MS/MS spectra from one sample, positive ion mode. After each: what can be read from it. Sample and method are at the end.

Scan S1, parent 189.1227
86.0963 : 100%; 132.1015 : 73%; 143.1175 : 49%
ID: Likely formula C8H16N2O3 ([M+H]+, ion C8H17N2O3+). Estimated probability 0.98. Retention 36 s.
Assigned peaks: 86.0963 = C5H12N+; 132.1015 = C6H14NO2+ (loss of C2H3NO); 143.1175 = C7H15N2O+ (loss of CH2O2)
Ranked candidates for C8H16N2O3 [M+H]+: Gly-Ile, CCC(C)C(NC(=O)CN)C(=O)O, p=16%; Gly-Leu, CC(C)CC(NC(=O)CN)C(=O)O, p=12%; other, p=72%

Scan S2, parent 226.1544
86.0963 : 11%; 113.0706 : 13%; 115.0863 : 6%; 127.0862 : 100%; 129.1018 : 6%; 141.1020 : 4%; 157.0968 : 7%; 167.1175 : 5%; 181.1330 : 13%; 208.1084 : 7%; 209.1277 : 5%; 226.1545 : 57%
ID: Likely formula C11H19N3O2 ([M+H]+, ion C11H20N3O2+). Estimated probability 0.76. Retention 37 s.
Assigned peaks: 86.0963 = C5H12N+; 113.0706 = C5H9N2O+; 115.0863 = C5H11N2O+; 127.0862 = C6H11N2O+ (loss of C5H9NO); 129.1018 = C6H13N2O+ (loss of C5H7NO); 141.1020 = C7H13N2O+ (loss of C4H7NO); 157.0968 = C7H13N2O2+ (loss of C4H7N); 167.1175 = C9H15N2O+ (loss of C2H5NO); 181.1330 = C10H17N2O+ (loss of CH3NO); 209.1277 = C11H17N2O2+ (loss of NH3); 226.1545 = C11H20N3O2+ precursor

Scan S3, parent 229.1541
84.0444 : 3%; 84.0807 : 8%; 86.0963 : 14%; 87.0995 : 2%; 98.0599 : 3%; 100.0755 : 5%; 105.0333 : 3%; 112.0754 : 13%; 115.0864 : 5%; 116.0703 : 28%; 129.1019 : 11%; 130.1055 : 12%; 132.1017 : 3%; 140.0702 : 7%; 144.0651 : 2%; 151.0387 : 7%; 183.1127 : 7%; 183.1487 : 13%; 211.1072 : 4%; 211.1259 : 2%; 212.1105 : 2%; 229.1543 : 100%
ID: Likely formula C11H20N2O3 ([M+H]+, ion C11H21N2O3+). Estimated probability 0.94. Retention 37 s.
Assigned peaks: 84.0444 = C4H6NO+; 84.0807 = C5H10N+; 86.0963 = C5H12N+; 98.0599 = C5H8NO+; 100.0755 = C5H10NO+; 105.0333 = C7H5O+; 112.0754 = C6H10NO+; 115.0864 = C5H11N2O+; 116.0703 = C5H10NO2+; 129.1019 = C6H13N2O+; 132.1017 = C6H14NO2+ (loss of C5H7NO); 140.0702 = C7H10NO2+ (loss of C4H11NO); 144.0651 = C6H10NO3+ (loss of C5H11N); 183.1127 = C9H15N2O2+ (loss of C2H6O); 183.1487 = C10H19N2O+ (loss of CH2O2); 229.1543 = C11H21N2O3+ precursor
Ranked candidates for C11H20N2O3 [M+H]+: Leucylproline, CC(C)CC(N)C(=O)N1CCCC1C(=O)O, p=5%; Pro-ile, CCC(C)C(NC(=O)C1CCCN1)C(=O)O, p=4%; H-Ile-Pro-OH, CCC(C)C(N)C(=O)N1CCCC1C(=O)O, p=4%; other, p=87%

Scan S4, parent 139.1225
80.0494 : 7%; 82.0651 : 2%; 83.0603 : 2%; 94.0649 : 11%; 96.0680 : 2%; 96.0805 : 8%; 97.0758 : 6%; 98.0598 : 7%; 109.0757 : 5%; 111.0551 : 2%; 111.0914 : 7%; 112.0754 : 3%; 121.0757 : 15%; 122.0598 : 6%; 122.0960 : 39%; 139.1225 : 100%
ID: Likely formula C8H14N2 ([M+H]+, ion C8H15N2+). Estimated probability 0.91. Retention 40 s.
Assigned peaks: 80.0494 = C5H6N+ (loss of C3H9N); 82.0651 = C5H8N+ (loss of C3H7N); 83.0603 = C4H7N2+ (loss of C4H8); 94.0649 = C6H8N+ (loss of C2H7N); 96.0805 = C6H10N+ (loss of C2H5N); 97.0758 = C5H9N2+ (loss of C3H6); 109.0757 = C6H9N2+ (loss of C2H6); 111.0914 = C6H11N2+ (loss of C2H4); 122.0960 = C8H12N+ (loss of NH3); 139.1225 = C8H15N2+ precursor

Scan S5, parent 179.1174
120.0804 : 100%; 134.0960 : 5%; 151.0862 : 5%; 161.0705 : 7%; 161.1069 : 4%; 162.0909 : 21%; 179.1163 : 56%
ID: The ion is C10H15N2O+. Estimated probability 1.00. Retention 41 s.
Assigned peaks: 120.0804 = C8H10N+ (loss of C2H5NO); 134.0960 = C9H12N+ (loss of CH3NO); 151.0862 = C8H11N2O+ (loss of C2H4); 161.1069 = C10H13N2+ (loss of H2O); 162.0909 = C10H12NO+ (loss of NH3); 179.1163 = C10H15N2O+ precursor

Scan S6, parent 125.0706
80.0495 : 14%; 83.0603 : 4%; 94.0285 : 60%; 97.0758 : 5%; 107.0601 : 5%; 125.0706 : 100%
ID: The ion is C6H9N2O+. Estimated probability 1.00. Retention 44 s.
Assigned peaks: 80.0495 = C5H6N+ (loss of CH3NO); 83.0603 = C4H7N2+ (loss of C2H2O); 94.0285 = C5H4NO+ (loss of CH5N); 97.0758 = C5H9N2+ (loss of CO); 107.0601 = C6H7N2+ (loss of H2O); 125.0706 = C6H9N2O+ precursor

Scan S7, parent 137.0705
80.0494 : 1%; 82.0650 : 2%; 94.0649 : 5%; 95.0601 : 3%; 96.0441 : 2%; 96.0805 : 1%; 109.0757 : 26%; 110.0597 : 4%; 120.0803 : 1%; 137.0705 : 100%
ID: The ion is C7H9N2O+. Estimated probability 1.00. Retention 45 s.
Assigned peaks: 80.0494 = C5H6N+ (loss of C2H3NO); 82.0650 = C5H8N+ (loss of C2HNO); 94.0649 = C6H8N+ (loss of HNCO); 95.0601 = C5H7N2+ (loss of C2H2O); 96.0441 = C5H6NO+ (loss of C2H3N); 109.0757 = C6H9N2+ (loss of CO); 110.0597 = C6H8NO+ (loss of HCN); 137.0705 = C7H9N2O+ precursor

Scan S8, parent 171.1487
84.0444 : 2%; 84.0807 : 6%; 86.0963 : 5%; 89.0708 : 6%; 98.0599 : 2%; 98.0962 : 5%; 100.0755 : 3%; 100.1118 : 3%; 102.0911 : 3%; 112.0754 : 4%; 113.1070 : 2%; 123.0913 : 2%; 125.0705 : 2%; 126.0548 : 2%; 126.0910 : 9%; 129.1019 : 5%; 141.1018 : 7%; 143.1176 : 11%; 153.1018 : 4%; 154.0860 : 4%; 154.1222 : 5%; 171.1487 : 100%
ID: Likely formula C9H18N2O ([M+H]+, ion C9H19N2O+). Estimated probability 0.94. Retention 46 s.
Assigned peaks: 84.0444 = C4H6NO+ (loss of C5H13N); 84.0807 = C5H10N+ (loss of C4H9NO); 86.0963 = C5H12N+ (loss of C4H7NO); 89.0708 = C3H9N2O+ (loss of C6H10); 98.0599 = C5H8NO+ (loss of C4H11N); 98.0962 = C6H12N+ (loss of C3H7NO); 100.0755 = C5H10NO+ (loss of C4H9N); 100.1118 = C6H14N+ (loss of C3H5NO); 102.0911 = C5H12NO+ (loss of C4H7N); 112.0754 = C6H10NO+ (loss of C3H9N); 113.1070 = C6H13N2+ (loss of C3H6O); 123.0913 = C7H11N2+ (loss of C2H8O); 126.0910 = C7H12NO+ (loss of C2H7N); 129.1019 = C6H13N2O+ (loss of C3H6); 141.1018 = C7H13N2O+ (loss of C2H6); 143.1176 = C7H15N2O+ (loss of C2H4); 154.1222 = C9H16NO+ (loss of NH3); 171.1487 = C9H19N2O+ precursor
Ranked candidates for C9H18N2O [M+H]+: N-(4-aminobutyl)-3-methylbut-2-enamide, CC(C)=CC(=O)NCCCCN, p=9%; N-(5-aminopentyl)but-2-enamide, CC=CC(=O)NCCCCCN (in silico), p=7%; N-(5-aminopentyl)cyclopropanecarboxamide, NCCCCCNC(=O)C1CC1, p=4%; N-(4-aminobutyl)cyclobutanecarboxamide, NCCCCNC(=O)C1CCC1, p=3%; other, p=77%

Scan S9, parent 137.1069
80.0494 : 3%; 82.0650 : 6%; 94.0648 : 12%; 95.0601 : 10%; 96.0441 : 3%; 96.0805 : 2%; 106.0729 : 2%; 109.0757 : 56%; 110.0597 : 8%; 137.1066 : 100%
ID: The ion is C8H13N2+. Estimated probability 1.00. Retention 46 s.
Assigned peaks: 80.0494 = C5H6N+ (loss of C3H7N); 82.0650 = C5H8N+ (loss of C3H5N); 94.0648 = C6H8N+ (loss of C2H5N); 95.0601 = C5H7N2+ (loss of C3H6); 96.0805 = C6H10N+ (loss of C2H3N); 109.0757 = C6H9N2+ (loss of C2H4); 137.1066 = C8H13N2+ precursor

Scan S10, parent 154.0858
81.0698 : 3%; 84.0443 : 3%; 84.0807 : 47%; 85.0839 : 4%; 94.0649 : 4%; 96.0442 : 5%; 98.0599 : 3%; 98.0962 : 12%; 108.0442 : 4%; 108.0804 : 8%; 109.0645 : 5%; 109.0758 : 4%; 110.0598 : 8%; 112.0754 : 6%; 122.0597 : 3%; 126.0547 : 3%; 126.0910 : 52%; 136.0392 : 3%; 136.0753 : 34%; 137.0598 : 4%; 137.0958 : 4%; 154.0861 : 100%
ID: The ion is C8H12NO2+. Estimated probability 0.98. Retention 47 s.
Assigned peaks: 81.0698 = C6H9+ (loss of C2H3NO2); 84.0443 = C4H6NO+ (loss of C4H6O); 84.0807 = C5H10N+ (loss of C3H2O2); 94.0649 = C6H8N+ (loss of C2H4O2); 96.0442 = C5H6NO+ (loss of C3H6O); 98.0599 = C5H8NO+ (loss of C3H4O); 98.0962 = C6H12N+ (loss of C2O2); 108.0442 = C6H6NO+ (loss of C2H6O); 108.0804 = C7H10N+ (loss of CH2O2); 109.0645 = C7H9O+ (loss of CH3NO); 110.0598 = C6H8NO+ (loss of C2H4O); 112.0754 = C6H10NO+ (loss of C2H2O); 122.0597 = C7H8NO+ (loss of CH4O); 126.0547 = C6H8NO2+ (loss of C2H4); 126.0910 = C7H12NO+ (loss of CO); 136.0753 = C8H10NO+ (loss of H2O); 137.0598 = C8H9O2+ (loss of NH3); 154.0861 = C8H12NO2+ precursor

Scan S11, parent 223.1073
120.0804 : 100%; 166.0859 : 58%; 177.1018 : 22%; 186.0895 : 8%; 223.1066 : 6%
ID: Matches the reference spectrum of Glycyl-L-phenylalanine. Formula C11H14N2O3, ion [M+H]+, structure NCC(=O)NC(Cc1ccccc1)C(=O)O. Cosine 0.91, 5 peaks. Retention 49 s.
Assigned peaks: 120.0804 = C8H10N+ phenylalanine immonium; 166.0859 = C9H12NO2+ (*NC(Cc1ccccc1)C(=O)O); 177.1018 = C10H13N2O+ (loss of CH2O2); 223.1066 = C11H15N2O3+ precursor

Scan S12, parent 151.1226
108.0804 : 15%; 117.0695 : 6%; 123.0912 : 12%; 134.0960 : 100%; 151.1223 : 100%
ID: The ion is C9H15N2+. Estimated probability 1.00. Retention 51 s.
Assigned peaks: 108.0804 = C7H10N+ (loss of C2H5N); 123.0912 = C7H11N2+ (loss of C2H4); 134.0960 = C9H12N+ (loss of NH3); 151.1223 = C9H15N2+ precursor

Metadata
Sample origin: Homo sapiens
Instrument: Q Exactive
Preparation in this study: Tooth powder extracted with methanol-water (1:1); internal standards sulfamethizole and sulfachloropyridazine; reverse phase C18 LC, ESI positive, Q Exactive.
Material: tooth powder
Method: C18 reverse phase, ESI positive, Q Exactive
Clinical group: no disease reported
Extract: methanol-water (1:1)
Project: phase2 1000 teeth
MassIVE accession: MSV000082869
